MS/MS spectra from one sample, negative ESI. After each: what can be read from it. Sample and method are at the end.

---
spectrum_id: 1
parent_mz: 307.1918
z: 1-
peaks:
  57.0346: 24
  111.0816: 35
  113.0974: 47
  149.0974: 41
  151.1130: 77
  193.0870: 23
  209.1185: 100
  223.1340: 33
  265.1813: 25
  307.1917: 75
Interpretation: Composition C18H27O4-; not identified further. Estimated probability 1.00. CE 27.5.
Peaks:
- m/z 57.0346 C3H5O-
- m/z 111.0816 C7H11O-
- m/z 113.0974 C7H13O-
- m/z 149.0974 C10H13O-
- m/z 151.1130 C10H15O-
- m/z 193.0870 C11H13O3-
- m/z 209.1185 C12H17O3- (C6H10O lost)
- m/z 223.1340 C13H19O3- (C5H8O lost)
- m/z 265.1813 C16H25O3- (C2H2O lost)
- m/z 307.1917 C18H27O4- precursor

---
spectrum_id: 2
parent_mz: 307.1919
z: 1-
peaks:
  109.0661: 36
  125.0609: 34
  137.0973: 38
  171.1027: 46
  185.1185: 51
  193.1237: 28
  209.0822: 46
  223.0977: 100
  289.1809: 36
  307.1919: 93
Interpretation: Composition C18H27O4-; not identified further. Estimated probability 1.00. CE 27.5.
Peaks:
- m/z 109.0661 C7H9O-
- m/z 125.0609 C7H9O2-
- m/z 137.0973 C9H13O-
- m/z 171.1027 C9H15O3-
- m/z 185.1185 C10H17O3-
- m/z 193.1237 C12H17O2-
- m/z 209.0822 C11H13O4- (C7H14 lost)
- m/z 223.0977 C12H15O4- (C6H12 lost)
- m/z 289.1809 C18H25O3- (H2O lost)
- m/z 307.1919 C18H27O4- precursor

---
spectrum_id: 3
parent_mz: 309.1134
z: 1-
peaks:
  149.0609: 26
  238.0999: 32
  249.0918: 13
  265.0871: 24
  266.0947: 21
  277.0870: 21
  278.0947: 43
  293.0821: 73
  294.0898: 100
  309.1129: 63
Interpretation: Composition C19H17O4-; not identified further. Estimated probability 1.00. CE 27.5.
Peaks:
- m/z 149.0609 C9H9O2-
- m/z 238.0999 C16H14O2-•
- m/z 249.0918 C17H13O2- (C2H4O2 lost)
- m/z 265.0871 C17H13O3- (C2H4O lost)
- m/z 266.0947 C17H14O3-•
- m/z 277.0870 C18H13O3- (CH4O lost)
- m/z 278.0947 C18H14O3-•
- m/z 293.0821 C18H13O4- (CH4 lost)
- m/z 294.0898 C18H14O4-•
- m/z 309.1129 C19H17O4- precursor

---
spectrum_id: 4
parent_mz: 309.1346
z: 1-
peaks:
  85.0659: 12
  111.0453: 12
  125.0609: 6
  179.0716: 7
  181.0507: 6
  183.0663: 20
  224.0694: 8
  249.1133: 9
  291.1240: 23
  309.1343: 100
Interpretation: Composition C16H21O6-; not identified further. Estimated probability 1.00. CE 27.5.
Peaks:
- m/z 85.0659 C5H9O-
- m/z 111.0453 C6H7O2-
- m/z 125.0609 C7H9O2-
- m/z 179.0716 C10H11O3-
- m/z 181.0507 C9H9O4-
- m/z 183.0663 C9H11O4-
- m/z 224.0694 C11H12O5-•
- m/z 249.1133 C14H17O4- (C2H4O2 lost)
- m/z 291.1240 C16H19O5- (H2O lost)
- m/z 309.1343 C16H21O6- precursor

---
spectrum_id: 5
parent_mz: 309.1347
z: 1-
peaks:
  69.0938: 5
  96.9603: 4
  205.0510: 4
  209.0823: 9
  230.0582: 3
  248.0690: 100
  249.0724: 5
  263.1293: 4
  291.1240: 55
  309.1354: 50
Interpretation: Composition C16H21O6-; not identified further. Estimated probability 1.00. CE 27.5.
Peaks:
- m/z 205.0510 C11H9O4-
- m/z 209.0823 C11H13O4-
- m/z 248.0690 C13H12O5-•
- m/z 291.1240 C16H19O5- (H2O lost)
- m/z 309.1354 C16H21O6- precursor

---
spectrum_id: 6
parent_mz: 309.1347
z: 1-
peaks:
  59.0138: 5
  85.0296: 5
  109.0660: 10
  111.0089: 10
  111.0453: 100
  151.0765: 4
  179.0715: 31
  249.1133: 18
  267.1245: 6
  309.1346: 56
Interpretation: Composition C16H21O6-; not identified further. Estimated probability 1.00. CE 27.5.
Peaks:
- m/z 59.0138 C2H3O2-
- m/z 85.0296 C4H5O2-
- m/z 109.0660 C7H9O-
- m/z 111.0089 C5H3O3-
- m/z 111.0453 C6H7O2-
- m/z 151.0765 C9H11O2-
- m/z 179.0715 C10H11O3-
- m/z 249.1133 C14H17O4- (C2H4O2 lost)
- m/z 267.1245 C14H19O5- (C2H2O lost)
- m/z 309.1346 C16H21O6- precursor

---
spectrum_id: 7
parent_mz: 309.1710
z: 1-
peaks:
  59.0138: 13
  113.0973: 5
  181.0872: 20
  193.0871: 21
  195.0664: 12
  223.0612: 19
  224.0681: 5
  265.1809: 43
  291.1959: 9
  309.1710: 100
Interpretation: Composition C17H25O5-; not identified further. Estimated probability 1.00. CE 27.5.
Peaks:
- m/z 59.0138 C2H3O2-
- m/z 113.0973 C7H13O-
- m/z 181.0872 C10H13O3-
- m/z 193.0871 C11H13O3-
- m/z 195.0664 C10H11O4-
- m/z 223.0612 C11H11O5- (C6H14 lost)
- m/z 265.1809 C16H25O3- (CO2 lost)
- m/z 309.1710 C17H25O5- precursor

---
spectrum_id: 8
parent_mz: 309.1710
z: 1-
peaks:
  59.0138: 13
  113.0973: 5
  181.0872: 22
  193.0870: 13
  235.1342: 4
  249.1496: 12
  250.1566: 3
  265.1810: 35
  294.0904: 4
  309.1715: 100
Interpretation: Composition C17H25O5-; not identified further. Estimated probability 1.00. CE 27.5.
Peaks:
- m/z 59.0138 C2H3O2-
- m/z 113.0973 C7H13O-
- m/z 181.0872 C10H13O3-
- m/z 193.0870 C11H13O3-
- m/z 235.1342 C14H19O3- (C3H6O2 lost)
- m/z 249.1496 C15H21O3- (C2H4O2 lost)
- m/z 265.1810 C16H25O3- (CO2 lost)
- m/z 309.1715 C17H25O5- precursor

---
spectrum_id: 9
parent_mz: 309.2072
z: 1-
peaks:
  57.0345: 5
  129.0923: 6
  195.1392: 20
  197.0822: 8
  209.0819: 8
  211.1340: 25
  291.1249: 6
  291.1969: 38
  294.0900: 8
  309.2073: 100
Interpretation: Composition C18H29O4-; not identified further. Estimated probability 1.00. CE 27.5.
Peaks:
- m/z 57.0345 C3H5O-
- m/z 129.0923 C7H13O2-
- m/z 195.1392 C12H19O2-
- m/z 197.0822 C10H13O4-
- m/z 209.0819 C11H13O4-
- m/z 211.1340 C12H19O3- (C6H10O lost)
- m/z 291.1969 C18H27O3- (H2O lost)
- m/z 309.2073 C18H29O4- precursor

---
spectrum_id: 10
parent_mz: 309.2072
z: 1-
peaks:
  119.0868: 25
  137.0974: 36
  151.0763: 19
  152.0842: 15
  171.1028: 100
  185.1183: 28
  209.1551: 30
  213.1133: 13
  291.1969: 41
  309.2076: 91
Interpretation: Composition C18H29O4-; not identified further. Estimated probability 1.00. CE 27.5.
Peaks:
- m/z 119.0868 C9H11-
- m/z 137.0974 C9H13O-
- m/z 151.0763 C9H11O2-
- m/z 152.0842 C9H12O2-•
- m/z 171.1028 C9H15O3-
- m/z 185.1183 C10H17O3-
- m/z 209.1551 C13H21O2-
- m/z 213.1133 C11H17O4- (C7H12 lost)
- m/z 291.1969 C18H27O3- (H2O lost)
- m/z 309.2076 C18H29O4- precursor

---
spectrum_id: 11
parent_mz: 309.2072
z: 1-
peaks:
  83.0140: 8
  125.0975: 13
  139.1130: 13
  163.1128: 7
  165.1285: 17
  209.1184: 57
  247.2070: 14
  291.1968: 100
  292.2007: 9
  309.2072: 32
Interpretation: Composition C18H29O4-; not identified further. Estimated probability 1.00. CE 27.5.
Peaks:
- m/z 83.0140 C4H3O2-
- m/z 125.0975 C8H13O-
- m/z 139.1130 C9H15O-
- m/z 163.1128 C11H15O-
- m/z 165.1285 C11H17O-
- m/z 209.1184 C12H17O3-
- m/z 247.2070 C17H27O- (CH2O3 lost)
- m/z 291.1968 C18H27O3- (H2O lost)
- m/z 309.2072 C18H29O4- precursor

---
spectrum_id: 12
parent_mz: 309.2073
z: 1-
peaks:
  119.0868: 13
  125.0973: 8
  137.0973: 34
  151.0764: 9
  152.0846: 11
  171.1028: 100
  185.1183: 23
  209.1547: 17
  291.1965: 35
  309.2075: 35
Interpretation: Composition C18H29O4-; not identified further. Estimated probability 1.00. CE 27.5.
Peaks:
- m/z 119.0868 C9H11-
- m/z 125.0973 C8H13O-
- m/z 137.0973 C9H13O-
- m/z 151.0764 C9H11O2-
- m/z 152.0846 C9H12O2-•
- m/z 171.1028 C9H15O3-
- m/z 185.1183 C10H17O3-
- m/z 209.1547 C13H21O2-
- m/z 291.1965 C18H27O3- (H2O lost)
- m/z 309.2075 C18H29O4- precursor

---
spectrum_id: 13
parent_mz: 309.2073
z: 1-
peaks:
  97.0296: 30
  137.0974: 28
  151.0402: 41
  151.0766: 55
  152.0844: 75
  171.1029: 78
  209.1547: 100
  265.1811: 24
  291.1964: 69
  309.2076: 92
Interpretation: Composition C18H29O4-; not identified further. Estimated probability 1.00. CE 27.5.
Peaks:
- m/z 97.0296 C5H5O2-
- m/z 137.0974 C9H13O-
- m/z 151.0402 C8H7O3-
- m/z 151.0766 C9H11O2-
- m/z 152.0844 C9H12O2-•
- m/z 171.1029 C9H15O3-
- m/z 209.1547 C13H21O2-
- m/z 265.1811 C16H25O3- (C2H4O lost)
- m/z 291.1964 C18H27O3- (H2O lost)
- m/z 309.2076 C18H29O4- precursor

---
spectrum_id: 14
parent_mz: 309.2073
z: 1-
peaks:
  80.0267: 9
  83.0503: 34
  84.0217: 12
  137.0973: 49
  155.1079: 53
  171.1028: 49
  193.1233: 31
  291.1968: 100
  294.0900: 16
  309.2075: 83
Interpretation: Composition C18H29O4-; not identified further. Estimated probability 1.00. CE 27.5.
Peaks:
- m/z 83.0503 C5H7O-
- m/z 137.0973 C9H13O-
- m/z 155.1079 C9H15O2-
- m/z 171.1028 C9H15O3-
- m/z 193.1233 C12H17O2-
- m/z 291.1968 C18H27O3- (H2O lost)
- m/z 309.2075 C18H29O4- precursor

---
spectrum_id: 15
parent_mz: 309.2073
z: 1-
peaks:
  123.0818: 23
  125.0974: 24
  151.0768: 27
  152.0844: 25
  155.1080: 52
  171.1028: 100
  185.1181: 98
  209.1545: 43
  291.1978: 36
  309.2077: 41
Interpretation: Composition C18H29O4-; not identified further. Estimated probability 1.00. CE 27.5.
Peaks:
- m/z 123.0818 C8H11O-
- m/z 125.0974 C8H13O-
- m/z 151.0768 C9H11O2-
- m/z 152.0844 C9H12O2-•
- m/z 155.1080 C9H15O2-
- m/z 171.1028 C9H15O3-
- m/z 185.1181 C10H17O3-
- m/z 209.1545 C13H21O2-
- m/z 291.1978 C18H27O3- (H2O lost)
- m/z 309.2077 C18H29O4- precursor

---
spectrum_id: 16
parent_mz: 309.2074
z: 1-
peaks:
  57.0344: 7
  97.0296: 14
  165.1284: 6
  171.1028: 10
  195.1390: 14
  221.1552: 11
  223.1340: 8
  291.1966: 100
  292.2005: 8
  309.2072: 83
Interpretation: Composition C18H29O4-; not identified further. Estimated probability 1.00. CE 27.5.
Peaks:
- m/z 57.0344 C3H5O-
- m/z 97.0296 C5H5O2-
- m/z 165.1284 C11H17O-
- m/z 171.1028 C9H15O3-
- m/z 195.1390 C12H19O2-
- m/z 221.1552 C14H21O2- (C4H8O2 lost)
- m/z 223.1340 C13H19O3- (C5H10O lost)
- m/z 291.1966 C18H27O3- (H2O lost)
- m/z 309.2072 C18H29O4- precursor

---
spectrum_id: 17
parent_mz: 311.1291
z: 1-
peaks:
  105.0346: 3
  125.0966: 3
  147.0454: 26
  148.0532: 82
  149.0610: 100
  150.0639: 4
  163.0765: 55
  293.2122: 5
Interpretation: Composition C19H19O4-; not identified further. Estimated probability 1.00. CE 27.5.
Peaks:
- m/z 147.0454 C9H7O2-
- m/z 148.0532 C9H8O2-•
- m/z 149.0610 C9H9O2-
- m/z 163.0765 C10H11O2-

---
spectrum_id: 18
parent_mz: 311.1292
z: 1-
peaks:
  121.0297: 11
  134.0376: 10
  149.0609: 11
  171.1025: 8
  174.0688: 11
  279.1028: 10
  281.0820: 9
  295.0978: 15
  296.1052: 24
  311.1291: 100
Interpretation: Composition C19H19O4-; not identified further. Estimated probability 1.00. CE 27.5.
Peaks:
- m/z 121.0297 C7H5O2-
- m/z 134.0376 C8H6O2-•
- m/z 149.0609 C9H9O2-
- m/z 174.0688 C11H10O2-•
- m/z 279.1028 C18H15O3- (CH4O lost)
- m/z 281.0820 C17H13O4- (C2H6 lost)
- m/z 295.0978 C18H15O4- (CH4 lost)
- m/z 296.1052 C18H16O4-•
- m/z 311.1291 C19H19O4- precursor

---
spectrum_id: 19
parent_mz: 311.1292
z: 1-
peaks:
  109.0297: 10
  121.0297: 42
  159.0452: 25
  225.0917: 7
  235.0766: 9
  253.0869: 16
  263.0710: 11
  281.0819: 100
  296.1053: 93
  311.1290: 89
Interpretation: Composition C19H19O4-; not identified further. Estimated probability 1.00. CE 27.5.
Peaks:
- m/z 109.0297 C6H5O2-
- m/z 121.0297 C7H5O2-
- m/z 159.0452 C10H7O2-
- m/z 225.0917 C15H13O2- (C4H6O2 lost)
- m/z 235.0766 C16H11O2- (C3H8O2 lost)
- m/z 253.0869 C16H13O3- (C3H6O lost)
- m/z 263.0710 C17H11O3- (C2H8O lost)
- m/z 281.0819 C17H13O4- (C2H6 lost)
- m/z 296.1053 C18H16O4-•
- m/z 311.1290 C19H19O4- precursor

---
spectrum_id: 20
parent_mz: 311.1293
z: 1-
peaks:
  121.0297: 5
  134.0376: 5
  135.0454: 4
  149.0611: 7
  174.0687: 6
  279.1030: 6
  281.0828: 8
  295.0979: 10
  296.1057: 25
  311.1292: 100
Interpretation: Composition C19H19O4-; not identified further. Estimated probability 1.00. CE 27.5.
Peaks:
- m/z 121.0297 C7H5O2-
- m/z 134.0376 C8H6O2-•
- m/z 135.0454 C8H7O2-
- m/z 149.0611 C9H9O2-
- m/z 174.0687 C11H10O2-•
- m/z 279.1030 C18H15O3- (CH4O lost)
- m/z 281.0828 C17H13O4- (C2H6 lost)
- m/z 295.0979 C18H15O4- (CH4 lost)
- m/z 296.1057 C18H16O4-•
- m/z 311.1292 C19H19O4- precursor

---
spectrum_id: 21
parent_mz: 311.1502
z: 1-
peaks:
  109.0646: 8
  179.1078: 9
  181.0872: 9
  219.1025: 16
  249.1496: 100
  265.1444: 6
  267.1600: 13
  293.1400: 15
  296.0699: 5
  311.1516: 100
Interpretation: Composition C16H23O6-; not identified further. Estimated probability 1.00. CE 27.5.
Peaks:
- m/z 179.1078 C11H15O2-
- m/z 181.0872 C10H13O3-
- m/z 219.1025 C13H15O3- (C3H8O3 lost)
- m/z 249.1496 C15H21O3- (CH2O3 lost)
- m/z 265.1444 C15H21O4- (CH2O2 lost)
- m/z 267.1600 C15H23O4- (CO2 lost)
- m/z 293.1400 C16H21O5- (H2O lost)
- m/z 311.1516 C16H23O6- precursor

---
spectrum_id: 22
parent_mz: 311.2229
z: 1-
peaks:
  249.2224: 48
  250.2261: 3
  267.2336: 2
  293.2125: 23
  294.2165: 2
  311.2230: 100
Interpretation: Composition C18H31O4-; not identified further. Class: Fatty Acyls. Estimated probability 1.00. CE 27.5.
Peaks:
- m/z 249.2224 C17H29O- (CH2O3 lost)
- m/z 267.2336 C17H31O2- (CO2 lost)
- m/z 293.2125 C18H29O3- (H2O lost)
- m/z 311.2230 C18H31O4- precursor

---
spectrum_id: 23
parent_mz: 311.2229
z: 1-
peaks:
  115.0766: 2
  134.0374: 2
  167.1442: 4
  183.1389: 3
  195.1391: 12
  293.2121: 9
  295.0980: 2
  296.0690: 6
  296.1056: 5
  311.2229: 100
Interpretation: Composition C18H31O4-; not identified further. Estimated probability 1.00. CE 27.5.
Peaks:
- m/z 115.0766 C6H11O2-
- m/z 134.0374 C8H6O2-•
- m/z 167.1442 C11H19O-
- m/z 183.1389 C11H19O2-
- m/z 195.1391 C12H19O2-
- m/z 293.2121 C18H29O3- (H2O lost)
- m/z 311.2229 C18H31O4- precursor

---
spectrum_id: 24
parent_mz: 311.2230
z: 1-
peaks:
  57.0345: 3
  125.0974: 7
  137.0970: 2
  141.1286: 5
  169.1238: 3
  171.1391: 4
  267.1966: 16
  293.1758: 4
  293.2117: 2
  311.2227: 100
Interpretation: Composition C18H31O4-; not identified further. Estimated probability 1.00. CE 27.5.
Peaks:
- m/z 57.0345 C3H5O-
- m/z 125.0974 C8H13O-
- m/z 137.0970 C9H13O-
- m/z 141.1286 C9H17O-
- m/z 169.1238 C10H17O2-
- m/z 171.1391 C10H19O2-
- m/z 267.1966 C16H27O3- (C2H4O lost)
- m/z 293.2117 C18H29O3- (H2O lost)
- m/z 311.2227 C18H31O4- precursor

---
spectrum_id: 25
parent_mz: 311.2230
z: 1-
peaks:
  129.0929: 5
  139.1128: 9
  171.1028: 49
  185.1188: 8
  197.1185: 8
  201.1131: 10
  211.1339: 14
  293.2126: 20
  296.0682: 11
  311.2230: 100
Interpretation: Composition C18H31O4-; not identified further. Estimated probability 1.00. CE 27.5.
Peaks:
- m/z 129.0929 C7H13O2-
- m/z 139.1128 C9H15O-
- m/z 171.1028 C9H15O3-
- m/z 185.1188 C10H17O3-
- m/z 197.1185 C11H17O3-
- m/z 201.1131 C10H17O4-
- m/z 211.1339 C12H19O3-
- m/z 293.2126 C18H29O3- (H2O lost)
- m/z 311.2230 C18H31O4- precursor

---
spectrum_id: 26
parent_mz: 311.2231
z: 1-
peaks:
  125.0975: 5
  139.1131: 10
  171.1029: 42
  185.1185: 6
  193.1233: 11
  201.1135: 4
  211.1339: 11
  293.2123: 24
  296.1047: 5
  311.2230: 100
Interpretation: Composition C18H31O4-; not identified further. Class: Fatty Acyls. Estimated probability 1.00. CE 27.5.
Peaks:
- m/z 125.0975 C8H13O-
- m/z 139.1131 C9H15O-
- m/z 171.1029 C9H15O3-
- m/z 185.1185 C10H17O3-
- m/z 193.1233 C12H17O2-
- m/z 201.1135 C10H17O4-
- m/z 211.1339 C12H19O3-
- m/z 293.2123 C18H29O3- (H2O lost)
- m/z 311.2230 C18H31O4- precursor

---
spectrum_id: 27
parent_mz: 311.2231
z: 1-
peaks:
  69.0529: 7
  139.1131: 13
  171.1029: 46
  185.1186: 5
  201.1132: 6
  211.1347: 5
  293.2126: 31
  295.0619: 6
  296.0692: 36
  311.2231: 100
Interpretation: Composition C18H31O4-; not identified further. Estimated probability 1.00. CE 27.5.
Peaks:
- m/z 139.1131 C9H15O-
- m/z 171.1029 C9H15O3-
- m/z 185.1186 C10H17O3-
- m/z 201.1132 C10H17O4-
- m/z 211.1347 C12H19O3-
- m/z 293.2126 C18H29O3- (H2O lost)
- m/z 311.2231 C18H31O4- precursor

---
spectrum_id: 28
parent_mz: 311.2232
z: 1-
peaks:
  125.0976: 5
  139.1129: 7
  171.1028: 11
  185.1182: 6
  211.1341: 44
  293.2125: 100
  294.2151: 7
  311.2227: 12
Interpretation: Composition C18H31O4-; not identified further. Class: Fatty Acyls. Estimated probability 1.00. CE 27.5.
Peaks:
- m/z 125.0976 C8H13O-
- m/z 139.1129 C9H15O-
- m/z 171.1028 C9H15O3-
- m/z 185.1182 C10H17O3-
- m/z 211.1341 C12H19O3-
- m/z 293.2125 C18H29O3- (H2O lost)
- m/z 311.2227 C18H31O4- precursor

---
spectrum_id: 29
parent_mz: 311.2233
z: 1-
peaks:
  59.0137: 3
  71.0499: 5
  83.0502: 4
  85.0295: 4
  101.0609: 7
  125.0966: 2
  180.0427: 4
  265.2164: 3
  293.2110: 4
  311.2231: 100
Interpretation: Composition C18H31O4-; not identified further. Estimated probability 1.00. CE 27.5.
Peaks:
- m/z 59.0137 C2H3O2-
- m/z 71.0499 C4H7O-
- m/z 83.0502 C5H7O-
- m/z 85.0295 C4H5O2-
- m/z 101.0609 C5H9O2-
- m/z 125.0966 C8H13O-
- m/z 311.2231 C18H31O4- precursor

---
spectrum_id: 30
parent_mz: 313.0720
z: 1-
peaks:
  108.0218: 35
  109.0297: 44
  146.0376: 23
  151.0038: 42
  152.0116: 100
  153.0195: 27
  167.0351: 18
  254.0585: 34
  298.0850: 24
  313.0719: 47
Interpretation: Composition C17H13O6-; not identified further. Estimated probability 1.00. CE 27.5.
Peaks:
- m/z 108.0218 C6H4O2-•
- m/z 109.0297 C6H5O2-
- m/z 146.0376 C9H6O2-•
- m/z 152.0116 C7H4O4-•
- m/z 153.0195 C7H5O4-
- m/z 167.0351 C8H7O4-
- m/z 254.0585 C15H10O4-•
- m/z 313.0719 C17H13O6- precursor

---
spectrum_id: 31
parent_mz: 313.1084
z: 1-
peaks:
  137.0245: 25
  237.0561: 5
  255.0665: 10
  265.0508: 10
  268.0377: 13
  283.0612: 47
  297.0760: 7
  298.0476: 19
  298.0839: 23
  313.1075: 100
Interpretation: Ion C18H17O5-, likely [M-H]- of C18H18O5; structure open. Estimated probability 0.96. CE 27.5.
Peaks:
- m/z 137.0245 C7H5O3-
- m/z 237.0561 C15H9O3- (C3H8O2 lost)
- m/z 255.0665 C15H11O4- (C3H6O lost)
- m/z 265.0508 C16H9O4- (C2H8O lost)
- m/z 283.0612 C16H11O5- (C2H6 lost)
- m/z 313.1075 C18H17O5- precursor

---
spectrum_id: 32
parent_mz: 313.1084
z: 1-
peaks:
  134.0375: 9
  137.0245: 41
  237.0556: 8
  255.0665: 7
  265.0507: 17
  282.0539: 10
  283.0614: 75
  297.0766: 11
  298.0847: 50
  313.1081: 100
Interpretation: Ion C18H17O5-, likely [M-H]- of C18H18O5; structure open. Estimated probability 1.00. CE 27.5.
Peaks:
- m/z 134.0375 C8H6O2-•
- m/z 137.0245 C7H5O3-
- m/z 237.0556 C15H9O3- (C3H8O2 lost)
- m/z 255.0665 C15H11O4- (C3H6O lost)
- m/z 265.0507 C16H9O4- (C2H8O lost)
- m/z 283.0614 C16H11O5- (C2H6 lost)
- m/z 297.0766 C17H13O5- (CH4 lost)
- m/z 298.0847 C17H14O5-•
- m/z 313.1081 C18H17O5- precursor

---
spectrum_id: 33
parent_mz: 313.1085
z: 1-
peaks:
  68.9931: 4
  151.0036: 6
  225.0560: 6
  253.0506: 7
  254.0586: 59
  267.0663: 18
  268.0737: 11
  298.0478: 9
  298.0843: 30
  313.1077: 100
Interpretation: Ion C18H17O5-, likely [M-H]- of C18H18O5; structure open. Estimated probability 0.96. CE 27.5.
Peaks:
- m/z 225.0560 C14H9O3- (C4H8O2 lost)
- m/z 253.0506 C15H9O4- (C3H8O lost)
- m/z 254.0586 C15H10O4-•
- m/z 267.0663 C16H11O4- (C2H6O lost)
- m/z 268.0737 C16H12O4-•
- m/z 298.0843 C17H14O5-•
- m/z 313.1077 C18H17O5- precursor

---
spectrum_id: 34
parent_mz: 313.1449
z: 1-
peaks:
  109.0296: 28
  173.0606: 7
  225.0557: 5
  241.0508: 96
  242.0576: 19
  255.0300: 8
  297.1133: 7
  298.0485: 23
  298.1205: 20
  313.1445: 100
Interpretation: Ion C19H21O4-, likely [M-H]- of C19H22O4; structure open. Estimated probability 0.99. CE 27.5.
Candidates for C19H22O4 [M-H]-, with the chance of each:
- COc1cc2c(cc1O)C(c1ccc(O)c(O)c1)C(C)C(C)C2 0.22
- COc1cc2c(cc1O)CC(C)C(C)C2c1ccc(O)c(O)c1 (in silico) 0.05
- none of these 0.73
Peaks:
- m/z 109.0296 C6H5O2-
- m/z 173.0606 C11H9O2-
- m/z 225.0557 C14H9O3- (C5H12O lost)
- m/z 241.0508 C14H9O4- (C5H12 lost)
- m/z 297.1133 C18H17O4- (CH4 lost)
- m/z 298.1205 C18H18O4-•
- m/z 313.1445 C19H21O4- precursor

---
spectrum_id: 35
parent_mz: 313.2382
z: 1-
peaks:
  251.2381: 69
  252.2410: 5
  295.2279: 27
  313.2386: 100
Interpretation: Composition C18H33O4-; not identified further. Estimated probability 1.00. CE 27.5.
Peaks:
- m/z 251.2381 C17H31O- (CH2O3 lost)
- m/z 295.2279 C18H31O3- (H2O lost)
- m/z 313.2386 C18H33O4- precursor

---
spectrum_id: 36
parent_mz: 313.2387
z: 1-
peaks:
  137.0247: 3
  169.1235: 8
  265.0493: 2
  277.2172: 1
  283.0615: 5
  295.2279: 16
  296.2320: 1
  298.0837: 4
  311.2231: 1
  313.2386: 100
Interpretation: Composition C18H33O4-; not identified further. Class: Fatty Acyls. Estimated probability 1.00. CE 27.5.
Peaks:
- m/z 169.1235 C10H17O2-
- m/z 277.2172 C18H29O2- (2 H2O lost)
- m/z 295.2279 C18H31O3- (H2O lost)
- m/z 313.2386 C18H33O4- precursor

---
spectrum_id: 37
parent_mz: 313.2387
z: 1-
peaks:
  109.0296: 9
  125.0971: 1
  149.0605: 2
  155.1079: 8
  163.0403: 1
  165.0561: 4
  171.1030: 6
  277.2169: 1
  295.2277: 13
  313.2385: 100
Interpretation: Composition C18H33O4-; not identified further. Estimated probability 1.00. CE 27.5.
Peaks:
- m/z 109.0296 C6H5O2-
- m/z 125.0971 C8H13O-
- m/z 149.0605 C9H9O2-
- m/z 155.1079 C9H15O2-
- m/z 171.1030 C9H15O3-
- m/z 277.2169 C18H29O2- (2 H2O lost)
- m/z 295.2277 C18H31O3- (H2O lost)
- m/z 313.2385 C18H33O4- precursor

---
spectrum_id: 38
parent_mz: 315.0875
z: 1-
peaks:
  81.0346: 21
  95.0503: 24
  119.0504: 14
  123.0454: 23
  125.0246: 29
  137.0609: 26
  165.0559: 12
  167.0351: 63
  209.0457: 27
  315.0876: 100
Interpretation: Composition C17H15O6-; not identified further. Estimated probability 1.00. CE 27.5.
Peaks:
- m/z 81.0346 C5H5O-
- m/z 95.0503 C6H7O-
- m/z 119.0504 C8H7O-
- m/z 123.0454 C7H7O2-
- m/z 125.0246 C6H5O3-
- m/z 137.0609 C8H9O2-
- m/z 165.0559 C9H9O3-
- m/z 167.0351 C8H7O4-
- m/z 209.0457 C10H9O5-
- m/z 315.0876 C17H15O6- precursor

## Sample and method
Source given for the study: Callistemon rigidus
Mass spectrometer: Q Exactive
Dataset: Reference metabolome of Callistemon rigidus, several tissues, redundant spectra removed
